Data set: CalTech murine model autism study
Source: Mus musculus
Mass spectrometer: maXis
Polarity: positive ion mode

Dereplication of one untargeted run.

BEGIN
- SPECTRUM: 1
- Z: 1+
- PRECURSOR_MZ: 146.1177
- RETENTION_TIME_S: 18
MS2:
84.0454=4
84.0815=2 = C5H10N+ loss of C2H6O2
85.0284=1
86.0957=6 = C5H12N+ loss of C2H4O2
87.0440=8 = C4H7O2+ loss of C3H9N
100.0697=1
100.1117=14 = C6H14N+ loss of CH2O2
101.0601=2 = C5H9O2+ loss of C2H7N
102.0548=1 = C4H8NO2+ loss of C3H8
128.1067=11 = C7H14NO+ loss of H2O
129.1061=2
130.0493=2
130.0877=2
146.1176=100 = precursor
END
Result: The ion is C7H16NO2+.

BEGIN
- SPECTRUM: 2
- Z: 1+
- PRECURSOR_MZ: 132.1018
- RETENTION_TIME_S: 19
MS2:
86.0962=84 = C5H12N+ loss of CH2O2
87.1001=2
90.0547=7 = C3H8NO2+ loss of C3H6
114.0920=2
132.1013=100 = precursor
END
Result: The ion is C6H14NO2+. Class: Carboxylic acids and derivatives.

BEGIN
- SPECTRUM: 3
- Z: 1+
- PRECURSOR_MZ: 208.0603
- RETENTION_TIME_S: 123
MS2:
134.0593=2
144.0442=4
162.0548=100 = C9H8NO2+ loss of CH2O2
163.0580=7
190.0499=16 = C10H8NO3+ loss of H2O
208.0599=51 = precursor
END
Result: The ion is C10H10NO4+.

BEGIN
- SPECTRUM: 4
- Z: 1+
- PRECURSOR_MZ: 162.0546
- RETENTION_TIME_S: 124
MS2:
116.0498=7 = C8H6N+ loss of CH2O2
118.0650=2 = C8H8N+ loss of CO2
127.9791=2
134.0354=2 = C8H6O2+•
134.0601=14 = C8H8NO+ loss of CO
140.0306=2
141.0369=2
144.0441=7 = C9H6NO+ loss of H2O
144.0879=2
146.0191=1
147.0254=3
149.0497=2
151.0257=2
162.0549=100 = precursor
END
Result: The ion is C9H8NO2+. May be an in-source fragment.

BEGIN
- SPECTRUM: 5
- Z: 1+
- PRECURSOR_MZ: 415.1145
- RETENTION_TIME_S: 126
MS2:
114.0648=5
141.0681=5
144.0879=5
145.0462=5
162.0549=97 = C9H8NO2+
163.0587=21
166.0608=4
187.1071=5
190.0521=29
208.0604=100 = C10H10NO4+
209.0646=10
216.1258=4
252.1002=5
399.1848=4
END
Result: The ion is C20H19N2O8+.

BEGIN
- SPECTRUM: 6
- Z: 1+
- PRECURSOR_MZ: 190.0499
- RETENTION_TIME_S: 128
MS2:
97.9919=6
125.9623=6
133.0597=7
144.0443=8 = C9H6NO+ loss of CH2O2
144.1008=6
144.1687=6
155.1058=5
161.8578=6
162.0556=100 = C9H8NO2+ loss of CO
163.0654=14
166.9907=7
169.0923=6
172.1190=5
190.0522=15
END
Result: C10H8NO3+; most likely C10H7NO3 as [M+H]+. No structure assigned.
Chance of each structure for C10H7NO3 [M+H]+: Kynurenic acid, O=C(O)c1cc(=O)c2ccccc2[nH]1 (26%); 8-hydroxy-2-quinolinecarboxylic acid, O=C(O)c1ccc2cccc(O)c2n1 (15%); 8-hydroxy-2-methylquinoline-5,6-dione, Cc1ccc2c(n1)C(O)=CC(=O)C2=O (6%); something else (53%)

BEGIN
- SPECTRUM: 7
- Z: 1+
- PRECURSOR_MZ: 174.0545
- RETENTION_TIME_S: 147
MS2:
79.0170=7 = C5H3O+ loss of C5H5NO
100.0360=4
119.0865=7
124.0188=5
128.0504=5 = C9H6N+ loss of CH2O2
132.0460=6
133.0948=4
137.0526=6
142.9547=4
143.0583=7
146.0596=100 = C9H8NO+ loss of CO
147.0642=10
149.9396=11
150.0166=9
END
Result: C10H8NO2+; most likely C10H7NO2 as [M+H]+. No structure assigned.

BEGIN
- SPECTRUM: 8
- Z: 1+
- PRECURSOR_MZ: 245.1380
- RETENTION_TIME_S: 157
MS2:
107.0874=8
119.0870=6
121.1006=55 = C9H13+
135.1119=6
149.0971=6
163.1138=18
167.1044=8
170.0643=5
181.1241=19
191.1086=48
191.1385=5
209.1178=52 = C12H17O3+ loss of 2 H2O
227.1286=100 = C12H19O4+ loss of H2O
228.1303=16
END
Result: The ion is C12H21O5+. This ion alone may not settle the call.
